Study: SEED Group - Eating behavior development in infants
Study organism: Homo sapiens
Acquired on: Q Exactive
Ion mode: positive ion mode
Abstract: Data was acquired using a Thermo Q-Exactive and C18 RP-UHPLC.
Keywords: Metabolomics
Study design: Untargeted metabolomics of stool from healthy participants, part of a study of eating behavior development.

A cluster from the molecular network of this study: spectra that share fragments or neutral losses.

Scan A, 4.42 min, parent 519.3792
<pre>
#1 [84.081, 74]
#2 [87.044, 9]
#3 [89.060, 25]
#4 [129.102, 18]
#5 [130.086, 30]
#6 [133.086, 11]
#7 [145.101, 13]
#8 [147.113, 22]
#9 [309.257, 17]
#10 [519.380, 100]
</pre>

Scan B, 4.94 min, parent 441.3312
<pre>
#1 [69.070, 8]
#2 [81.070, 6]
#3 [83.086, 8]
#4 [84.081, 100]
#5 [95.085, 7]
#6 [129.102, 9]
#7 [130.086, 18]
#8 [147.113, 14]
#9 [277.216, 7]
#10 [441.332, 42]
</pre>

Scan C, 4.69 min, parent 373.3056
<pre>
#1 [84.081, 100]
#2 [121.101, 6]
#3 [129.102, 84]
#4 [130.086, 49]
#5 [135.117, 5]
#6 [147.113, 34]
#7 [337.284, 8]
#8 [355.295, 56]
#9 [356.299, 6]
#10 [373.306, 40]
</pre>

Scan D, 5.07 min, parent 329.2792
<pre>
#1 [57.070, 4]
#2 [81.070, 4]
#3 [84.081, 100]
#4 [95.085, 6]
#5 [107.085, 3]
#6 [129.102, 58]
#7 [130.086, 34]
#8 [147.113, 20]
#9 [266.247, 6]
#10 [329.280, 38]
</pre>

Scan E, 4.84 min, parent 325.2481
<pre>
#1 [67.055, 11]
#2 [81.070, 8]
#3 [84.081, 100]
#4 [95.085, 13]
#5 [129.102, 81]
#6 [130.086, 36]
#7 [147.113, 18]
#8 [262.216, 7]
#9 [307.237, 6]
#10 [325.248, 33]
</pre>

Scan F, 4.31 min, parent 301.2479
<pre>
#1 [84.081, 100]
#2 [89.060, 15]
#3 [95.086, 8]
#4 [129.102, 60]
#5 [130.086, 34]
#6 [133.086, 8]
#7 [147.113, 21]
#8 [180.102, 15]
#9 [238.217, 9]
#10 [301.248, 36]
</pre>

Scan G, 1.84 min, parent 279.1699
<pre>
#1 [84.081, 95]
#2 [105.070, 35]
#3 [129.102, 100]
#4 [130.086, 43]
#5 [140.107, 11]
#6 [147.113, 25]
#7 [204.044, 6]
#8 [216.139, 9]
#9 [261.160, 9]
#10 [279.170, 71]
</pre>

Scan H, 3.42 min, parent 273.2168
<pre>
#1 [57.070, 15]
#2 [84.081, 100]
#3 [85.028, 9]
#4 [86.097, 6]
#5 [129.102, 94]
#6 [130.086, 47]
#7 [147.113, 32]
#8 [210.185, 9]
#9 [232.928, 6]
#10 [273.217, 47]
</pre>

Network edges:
F to D: +28.031, +C2H4
F to E: +24.000, +C2
H to F: +28.031, +C2H4
F to A: +218.131, +C14H18O2
G to F: +22.078, +CH10
D to C: +44.026, +C2H4O
D to B: +112.052, +C6H8O2

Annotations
F: [M+H]+ of C16H32N2O3. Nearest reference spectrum Lys-C10:0, NCCCCC(NC(=O)CCCCCCCCC)C(=O)O; the fit is partial, so an isomer is as likely. Ambiguous: C10:0 N-Acyl Lysine (CCCCCCCCCC(=O)NCCCCC(N)C(=O)O) fits too.
D: Likely formula C18H36N2O3 ([M+H]+, ion C18H37N2O3+).
E: Likely formula C18H32N2O3 ([M+H]+, ion C18H33N2O3+).
H: Assigned ions: 210.185 C13H24NO+, 147.113 C6H15N2O2+, 130.086 C6H12NO2+, 129.102 C6H13N2O+, 84.081 C5H10N+, 57.070 C4H9+. Level 2: Lys-C8:0 | C14H28N2O3 | [M+H]+ | C(CCCN)C(NC(=O)CCCCCCC)C(=O)O
A: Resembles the [M+H-H2O]+ spectrum of Lys-HDCA (CC(CCC(=O)NC(CCCCN)C(=O)O)C1CCC2C3CC(O)C4CC(O)CCC4(C)C3CCC12C, m/z 503.3843); the precursor differs by +O. 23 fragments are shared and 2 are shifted. That gives C30H51N2O5+. The formula is firmer than the structure.
G: Assigned ions: 261.160 C15H21N2O2+, 147.113 C6H15N2O2+, 130.086 C6H12NO2+, 129.102 C6H13N2O+, 105.070 C8H9+, 84.081 C5H10N+. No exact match. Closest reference: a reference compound, NCCCCC(NC(=O)Cc1ccccc1)C(=O)O ([M+H]+ 265.1547), shifted by +14.0157 (+CH2). (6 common, 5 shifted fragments) So [M+H]+ of C15H22N2O3. Reads as one more CH2 (methylated form or homolog). The link is tentative.
C: Likely formula C20H40N2O4 ([M+H]+, ion C20H41N2O4+).
B: Likely formula C24H44N2O5 ([M+H]+, ion C24H45N2O5+).
